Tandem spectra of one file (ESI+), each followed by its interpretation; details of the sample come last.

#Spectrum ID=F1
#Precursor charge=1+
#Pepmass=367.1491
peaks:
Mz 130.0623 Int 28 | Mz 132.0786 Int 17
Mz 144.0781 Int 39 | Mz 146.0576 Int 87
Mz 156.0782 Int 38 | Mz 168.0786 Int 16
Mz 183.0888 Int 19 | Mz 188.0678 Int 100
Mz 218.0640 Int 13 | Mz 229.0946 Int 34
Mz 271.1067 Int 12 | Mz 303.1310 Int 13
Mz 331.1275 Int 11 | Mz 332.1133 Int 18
Level 3: C17H22N2O7 | [M+H]+ | 1-beta-D-Glucopyranosyl-L-tryptophan or isomer | NC(Cc1cn(C2OC(CO)C(O)C(O)C2O)c2ccccc12)C(=O)O. It comes off at 0.9 min.
Fragment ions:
130.0623 C9H8N+
132.0786 C9H10N+
144.0781 C10H10N+
146.0576 C9H8NO+
156.0782 C11H10N+
168.0786 C12H10N+
183.0888 C12H11N2+
188.0678 C11H10NO2+
218.0640 C8H12NO6+
229.0946 C13H13N2O2+
303.1310 C16H19N2O4+

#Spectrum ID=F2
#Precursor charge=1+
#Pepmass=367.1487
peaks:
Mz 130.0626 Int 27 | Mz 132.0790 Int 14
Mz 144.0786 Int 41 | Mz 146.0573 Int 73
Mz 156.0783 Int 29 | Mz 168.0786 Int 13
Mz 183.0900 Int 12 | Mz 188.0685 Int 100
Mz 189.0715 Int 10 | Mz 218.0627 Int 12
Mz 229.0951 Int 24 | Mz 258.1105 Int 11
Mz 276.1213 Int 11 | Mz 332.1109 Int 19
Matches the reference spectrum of 1-beta-D-Glucopyranosyl-L-tryptophan. Formula C17H22N2O7, ion [M+H]+, structure NC(Cc1cn(C2OC(CO)C(O)C(O)C2O)c2ccccc12)C(=O)O. It comes off at 0.9 min.
Fragment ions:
130.0626 C9H8N+ indolylmethyl (quinolinium)
132.0790 C9H10N+
144.0786 C10H10N+
146.0573 C9H8NO+
156.0783 C11H10N+
168.0786 C12H10N+
183.0900 C12H11N2+
188.0685 C11H10NO2+
218.0627 C8H12NO6+
229.0951 C13H13N2O2+
258.1105 C15H16NO3+
276.1213 C15H18NO4+
332.1109 C17H18NO6+

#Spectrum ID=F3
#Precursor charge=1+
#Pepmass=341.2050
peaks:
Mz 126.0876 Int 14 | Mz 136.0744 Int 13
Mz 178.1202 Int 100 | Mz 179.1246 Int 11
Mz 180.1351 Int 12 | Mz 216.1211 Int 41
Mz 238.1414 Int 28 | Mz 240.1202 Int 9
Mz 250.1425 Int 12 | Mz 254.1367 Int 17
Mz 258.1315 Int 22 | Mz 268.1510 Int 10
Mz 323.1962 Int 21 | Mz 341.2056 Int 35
Likely formula C17H28N2O5 ([M+H]+, ion C17H29N2O5+). It comes off at 0.9 min.
Fragment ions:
136.0744 C8H10NO+
178.1202 C11H16NO+
180.1351 C11H18NO+
216.1211 C10H18NO4+
238.1414 C13H20NO3+
240.1202 C12H18NO4+
250.1425 C14H20NO3+
254.1367 C13H20NO4+
258.1315 C12H20NO5+
268.1510 C14H22NO4+
323.1962 C17H27N2O4+
341.2056 C17H29N2O5+ (precursor)

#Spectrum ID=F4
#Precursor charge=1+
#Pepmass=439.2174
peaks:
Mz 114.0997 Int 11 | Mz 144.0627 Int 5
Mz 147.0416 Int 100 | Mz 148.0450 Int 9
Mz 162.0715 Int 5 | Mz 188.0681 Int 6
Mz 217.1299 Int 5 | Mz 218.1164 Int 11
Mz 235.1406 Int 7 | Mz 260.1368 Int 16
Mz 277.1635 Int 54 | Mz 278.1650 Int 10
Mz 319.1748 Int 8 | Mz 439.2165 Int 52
Likely formula C20H30N4O7 ([M+H]+, ion C20H31N4O7+). Class: Cinnamic acids and derivatives. It comes off at 1.0 min.
Fragment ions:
114.0997 C5H12N3+
147.0416 C9H7O2+
188.0681 C11H10NO2+
217.1299 C13H17N2O+
218.1164 C13H16NO2+
235.1406 C13H19N2O2+
260.1368 C14H18N3O2+
277.1635 C14H21N4O2+
439.2165 C20H31N4O7+ (precursor)
Chance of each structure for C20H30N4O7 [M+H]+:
N=C(NCCCCNC(=O)C=Cc1ccc(O)cc1)NC1OC(CO)C(O)C(O)C1O (in silico), p=15%
something else, p=85%

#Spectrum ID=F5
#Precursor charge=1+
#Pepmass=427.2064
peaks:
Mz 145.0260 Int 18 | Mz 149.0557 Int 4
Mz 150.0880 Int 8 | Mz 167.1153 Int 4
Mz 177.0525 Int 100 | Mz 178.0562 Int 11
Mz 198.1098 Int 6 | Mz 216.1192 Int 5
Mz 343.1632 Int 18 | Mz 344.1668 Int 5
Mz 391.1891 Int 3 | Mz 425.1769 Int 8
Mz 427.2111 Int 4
Likely formula C20H30N2O8 ([M+H]+, ion C20H31N2O8+). Class: Cinnamic acids and derivatives. It comes off at 1.1 min.
Fragment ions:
145.0260 C9H5O2+
150.0880 C9H12NO+
167.1153 C9H15N2O+
177.0525 C10H9O3+
198.1098 C10H16NO3+
216.1192 C10H18NO4+
343.1632 C19H23N2O4+
Chance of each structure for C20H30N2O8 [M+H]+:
COc1cc(C=CC(=O)NCCCCNCC(=O)C(O)C(O)C(O)CO)ccc1O (in silico), p=21%
something else, p=79%

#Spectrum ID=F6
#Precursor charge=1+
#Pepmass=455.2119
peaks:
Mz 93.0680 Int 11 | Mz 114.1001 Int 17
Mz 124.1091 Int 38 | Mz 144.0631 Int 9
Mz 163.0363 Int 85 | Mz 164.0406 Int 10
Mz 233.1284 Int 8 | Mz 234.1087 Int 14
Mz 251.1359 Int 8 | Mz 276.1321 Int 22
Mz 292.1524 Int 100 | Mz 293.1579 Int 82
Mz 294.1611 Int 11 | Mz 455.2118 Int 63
Likely formula C20H30N4O8 ([M+H]+, ion C20H31N4O8+). Class: Cinnamic acids and derivatives. It comes off at 1.1 min.
Fragment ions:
93.0680 C7H9+
114.1001 C5H12N3+
124.1091 C8H14N+
144.0631 C6H10NO3+
163.0363 C9H7O3+
234.1087 C13H16NO3+
251.1359 C13H19N2O3+
292.1524 C16H22NO4+
293.1579 C14H21N4O3+
455.2118 C20H31N4O8+ (precursor)

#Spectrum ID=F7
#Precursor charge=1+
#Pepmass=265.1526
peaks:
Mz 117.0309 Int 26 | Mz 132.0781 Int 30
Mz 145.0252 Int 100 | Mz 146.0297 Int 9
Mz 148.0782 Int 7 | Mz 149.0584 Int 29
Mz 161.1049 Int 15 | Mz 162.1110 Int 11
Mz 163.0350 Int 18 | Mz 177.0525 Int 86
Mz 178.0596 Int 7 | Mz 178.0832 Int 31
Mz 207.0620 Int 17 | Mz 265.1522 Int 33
The ion is C14H21N2O3+. Class: Cinnamic acids and derivatives. It comes off at 1.2 min.
Fragment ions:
117.0309 C8H5O+
132.0781 C9H10N+
145.0252 C9H5O2+
149.0584 C9H9O2+
161.1049 C10H13N2+
162.1110 C7H16NO3+
177.0525 C10H9O3+
178.0832 C10H12NO2+
265.1522 C14H21N2O3+ (precursor)

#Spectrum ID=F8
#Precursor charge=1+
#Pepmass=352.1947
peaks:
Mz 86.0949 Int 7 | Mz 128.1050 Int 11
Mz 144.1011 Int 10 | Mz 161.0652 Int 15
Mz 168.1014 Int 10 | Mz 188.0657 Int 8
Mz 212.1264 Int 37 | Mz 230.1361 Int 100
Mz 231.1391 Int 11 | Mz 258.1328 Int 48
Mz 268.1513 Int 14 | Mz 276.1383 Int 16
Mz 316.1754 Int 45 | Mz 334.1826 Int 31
The ion is C15H30NO8+. Class: Carboxylic acids and derivatives. It comes off at 1.2 min.
Fragment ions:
86.0949 C5H12N+
128.1050 C7H14NO+
144.1011 C7H14NO2+
168.1014 C9H14NO2+
230.1361 C11H20NO4+
258.1328 C12H20NO5+
268.1513 C14H22NO4+
276.1383 C12H22NO6+
316.1754 C15H26NO6+
334.1826 C15H28NO7+

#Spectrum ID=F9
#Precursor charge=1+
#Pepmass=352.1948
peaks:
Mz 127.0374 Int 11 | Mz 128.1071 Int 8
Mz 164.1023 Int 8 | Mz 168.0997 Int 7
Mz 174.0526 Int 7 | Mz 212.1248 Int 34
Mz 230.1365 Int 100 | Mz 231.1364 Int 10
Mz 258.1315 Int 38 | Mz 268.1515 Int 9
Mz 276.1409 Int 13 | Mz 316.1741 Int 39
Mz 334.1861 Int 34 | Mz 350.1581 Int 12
Likely formula C15H29NO8 ([M+H]+, ion C15H30NO8+). Class: Carboxylic acids and derivatives. It comes off at 1.2 min.
Fragment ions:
127.0374 C6H7O3+
128.1071 C7H14NO+
168.0997 C9H14NO2+
174.0526 C10H8NO2+
230.1365 C11H20NO4+
258.1315 C12H20NO5+
268.1515 C14H22NO4+
276.1409 C12H22NO6+
316.1741 C15H26NO6+
334.1861 C15H28NO7+

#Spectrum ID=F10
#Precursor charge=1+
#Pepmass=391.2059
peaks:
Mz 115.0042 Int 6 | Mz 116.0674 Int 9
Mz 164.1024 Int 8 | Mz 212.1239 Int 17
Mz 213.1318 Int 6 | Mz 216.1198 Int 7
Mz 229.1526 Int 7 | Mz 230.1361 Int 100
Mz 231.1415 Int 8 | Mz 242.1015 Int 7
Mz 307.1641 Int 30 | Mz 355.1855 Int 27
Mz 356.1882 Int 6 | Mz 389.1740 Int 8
Likely formula C17H30N2O8 ([M+H]+, ion C17H31N2O8+). Class: Carboxylic acids and derivatives. It comes off at 1.3 min.
Fragment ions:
212.1239 C11H18NO3+
216.1198 C10H18NO4+
229.1526 C11H21N2O3+
230.1361 C11H20NO4+
242.1015 C11H16NO5+
307.1641 C16H23N2O4+
355.1855 C17H27N2O6+
Chance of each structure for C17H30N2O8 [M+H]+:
CC(C)CC(NCC(=O)C(O)C(O)C(O)CO)C(=O)N1CCCC1C(=O)O (in silico), p=17%
CCC(C)C(NCC(=O)C(O)C(O)C(O)CO)C(=O)N1CCCC1C(=O)O (in silico), p=3%
something else, p=80%

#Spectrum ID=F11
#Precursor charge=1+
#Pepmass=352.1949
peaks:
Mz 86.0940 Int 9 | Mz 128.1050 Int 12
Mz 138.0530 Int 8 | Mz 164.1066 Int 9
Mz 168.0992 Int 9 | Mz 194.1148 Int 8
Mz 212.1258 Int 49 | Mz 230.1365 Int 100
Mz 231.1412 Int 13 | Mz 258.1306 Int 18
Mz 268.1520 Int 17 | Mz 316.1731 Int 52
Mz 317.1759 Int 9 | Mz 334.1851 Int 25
Likely formula C15H29NO8 ([M+H]+, ion C15H30NO8+). It comes off at 1.4 min.
Fragment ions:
86.0940 C5H12N+
128.1050 C7H14NO+
138.0530 C7H8NO2+
164.1066 C10H14NO+
168.0992 C9H14NO2+
230.1365 C11H20NO4+
258.1306 C12H20NO5+
268.1520 C14H22NO4+
316.1731 C15H26NO6+
334.1851 C15H28NO7+

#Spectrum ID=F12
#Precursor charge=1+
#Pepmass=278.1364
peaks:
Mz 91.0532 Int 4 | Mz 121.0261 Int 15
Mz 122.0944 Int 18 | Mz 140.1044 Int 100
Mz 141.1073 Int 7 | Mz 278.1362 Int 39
Likely formula C15H19NO4 ([M+H]+, ion C15H20NO4+). Class: Benzene and substituted derivatives. It comes off at 1.4 min.
Fragment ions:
91.0532 C7H7+
121.0261 C7H5O2+
122.0944 C8H12N+
140.1044 C8H14NO+
278.1362 C15H20NO4+ (precursor)

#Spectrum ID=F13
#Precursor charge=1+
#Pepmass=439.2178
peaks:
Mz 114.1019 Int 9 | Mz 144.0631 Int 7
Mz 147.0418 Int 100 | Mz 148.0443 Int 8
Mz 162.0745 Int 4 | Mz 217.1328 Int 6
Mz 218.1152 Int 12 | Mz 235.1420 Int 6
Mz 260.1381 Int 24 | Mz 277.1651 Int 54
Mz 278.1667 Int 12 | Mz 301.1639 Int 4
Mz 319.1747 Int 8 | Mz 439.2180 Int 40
Likely formula C20H30N4O7 ([M+H]+, ion C20H31N4O7+). Class: Cinnamic acids and derivatives. It comes off at 1.9 min.
Fragment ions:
114.1019 C5H12N3+
144.0631 C6H10NO3+
147.0418 C9H7O2+
162.0745 C6H12NO4+
217.1328 C13H17N2O+
218.1152 C13H16NO2+
235.1420 C13H19N2O2+
439.2180 C20H31N4O7+ (precursor)
Chance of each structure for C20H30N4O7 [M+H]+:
N=C(NCCCCNC(=O)C=Cc1ccc(O)cc1)NC1OC(CO)C(O)C(O)C1O (in silico), p=15%
something else, p=85%

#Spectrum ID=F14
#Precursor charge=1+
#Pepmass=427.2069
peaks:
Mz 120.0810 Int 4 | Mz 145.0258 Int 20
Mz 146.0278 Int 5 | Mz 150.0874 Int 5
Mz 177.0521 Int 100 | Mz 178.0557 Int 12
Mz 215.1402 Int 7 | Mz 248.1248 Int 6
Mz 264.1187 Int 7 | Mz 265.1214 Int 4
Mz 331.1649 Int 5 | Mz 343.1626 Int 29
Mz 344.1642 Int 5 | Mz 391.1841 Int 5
Likely formula C20H30N2O8 ([M+H]+, ion C20H31N2O8+). Class: Cinnamic acids and derivatives. It comes off at 1.9 min.
Fragment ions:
120.0810 C8H10N+
145.0258 C9H5O2+
177.0521 C10H9O3+
215.1402 C15H19O+
248.1248 C14H18NO3+
264.1187 C14H18NO4+
265.1214 C18H17O2+
331.1649 C18H23N2O4+
343.1626 C19H23N2O4+
391.1841 C20H27N2O6+
Chance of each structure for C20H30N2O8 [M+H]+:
COc1cc(C=CC(=O)NCCCCNCC(=O)C(O)C(O)C(O)CO)ccc1O (in silico), p=21%
something else, p=79%

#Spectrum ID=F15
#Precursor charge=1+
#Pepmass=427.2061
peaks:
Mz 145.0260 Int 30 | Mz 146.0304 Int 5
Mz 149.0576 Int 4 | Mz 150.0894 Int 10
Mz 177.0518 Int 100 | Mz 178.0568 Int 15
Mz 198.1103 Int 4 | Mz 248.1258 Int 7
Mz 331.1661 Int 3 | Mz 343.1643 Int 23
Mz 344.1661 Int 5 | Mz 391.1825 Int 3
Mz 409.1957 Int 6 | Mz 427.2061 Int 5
Likely formula C20H30N2O8 ([M+H]+, ion C20H31N2O8+). Class: Cinnamic acids and derivatives. It comes off at 2.0 min.
Fragment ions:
145.0260 C9H5O2+
150.0894 C9H12NO+
177.0518 C10H9O3+
248.1258 C14H18NO3+
343.1643 C19H23N2O4+
409.1957 C20H29N2O7+
427.2061 C20H31N2O8+ (precursor)
Chance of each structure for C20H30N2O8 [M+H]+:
COc1cc(C=CC(=O)NCCCCNCC(=O)C(O)C(O)C(O)CO)ccc1O (in silico), p=21%
something else, p=79%

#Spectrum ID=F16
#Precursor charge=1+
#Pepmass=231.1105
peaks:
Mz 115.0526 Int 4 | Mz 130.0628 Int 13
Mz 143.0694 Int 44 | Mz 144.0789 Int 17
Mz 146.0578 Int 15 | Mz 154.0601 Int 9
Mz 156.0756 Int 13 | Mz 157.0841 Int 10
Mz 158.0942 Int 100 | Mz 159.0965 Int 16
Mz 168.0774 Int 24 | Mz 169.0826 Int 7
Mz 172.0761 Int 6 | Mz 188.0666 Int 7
[M+H]+ of Tetrahydroharman-3-carboxylic acid (C13H14N2O2); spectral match. CC1NC(C(=O)O)Cc2c1[nH]c1ccccc21 Regioisomers cannot be ruled out by MS2. Belongs to Alkaloids and derivatives / Harmala alkaloids. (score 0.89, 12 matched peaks). It comes off at 2.0 min.
Fragment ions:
130.0628 C9H8N+ indolylmethyl (quinolinium)
144.0789 C10H10N+
146.0578 C9H8NO+
158.0942 C11H12N+
168.0774 C12H10N+
188.0666 C11H10NO2+

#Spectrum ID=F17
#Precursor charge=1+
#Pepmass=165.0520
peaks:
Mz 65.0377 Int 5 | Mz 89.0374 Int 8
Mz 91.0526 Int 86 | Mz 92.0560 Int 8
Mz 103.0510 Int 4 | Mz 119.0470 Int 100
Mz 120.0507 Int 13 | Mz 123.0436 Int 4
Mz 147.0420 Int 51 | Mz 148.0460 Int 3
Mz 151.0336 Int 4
The ion is C9H9O3+. It comes off at 2.0 min.
Fragment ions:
65.0377 C5H5+
89.0374 C7H5+
91.0526 C7H7+
119.0470 C8H7O+
147.0420 C9H7O2+

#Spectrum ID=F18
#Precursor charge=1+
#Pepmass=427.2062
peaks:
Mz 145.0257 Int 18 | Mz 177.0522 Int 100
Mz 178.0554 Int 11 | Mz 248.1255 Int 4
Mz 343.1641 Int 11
Likely formula C20H30N2O8 ([M+H]+, ion C20H31N2O8+). Class: Cinnamic acids and derivatives. It comes off at 2.1 min.
Fragment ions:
145.0257 C9H5O2+
177.0522 C10H9O3+
343.1641 C19H23N2O4+
Chance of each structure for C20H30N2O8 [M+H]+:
COc1cc(C=CC(=O)NCCCCNCC(=O)C(O)C(O)C(O)CO)ccc1O (in silico), p=21%
something else, p=79%

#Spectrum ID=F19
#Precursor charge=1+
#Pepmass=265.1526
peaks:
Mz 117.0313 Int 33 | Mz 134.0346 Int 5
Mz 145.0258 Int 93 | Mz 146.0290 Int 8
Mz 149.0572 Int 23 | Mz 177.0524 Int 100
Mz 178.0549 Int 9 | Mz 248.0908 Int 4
[M+H]+, C14H20N2O3, COc1cc(C=CC(=O)NCCCCN)ccc1O, Feruloylputrescine [level 2] No standard was run, so an isomer is possible. It comes off at 2.2 min.
Fragment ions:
117.0313 C8H5O+
145.0258 C9H5O2+
149.0572 C9H9O2+ (*C=Cc1ccc(O)c(OC)c1)
177.0524 C10H9O3+ feruloyl acylium

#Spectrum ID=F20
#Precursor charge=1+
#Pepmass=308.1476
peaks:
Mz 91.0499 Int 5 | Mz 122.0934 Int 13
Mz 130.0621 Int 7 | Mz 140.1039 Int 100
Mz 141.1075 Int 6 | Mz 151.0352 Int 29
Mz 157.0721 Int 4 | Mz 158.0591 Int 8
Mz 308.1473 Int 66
Likely formula C16H21NO5 ([M+H]+, ion C16H22NO5+). Class: Benzene and substituted derivatives. It comes off at 2.3 min.
Fragment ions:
122.0934 C8H12N+
130.0621 C9H8N+
140.1039 C8H14NO+
158.0591 C10H8NO+
308.1473 C16H22NO5+ (precursor)

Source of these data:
Source given for the study: food metagenome
MS platform: maXis
Food category: food_source_plant
Extract: ethanol-water (19:1)
Method: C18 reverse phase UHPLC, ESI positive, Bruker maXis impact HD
Material: paprika_ground
Setting: solid material, frozen
Study: GFOP - Food - Beverage - Data set 1
Tags: GFOP, Food, Beverage, FoodOmics, untargeted metabolomics
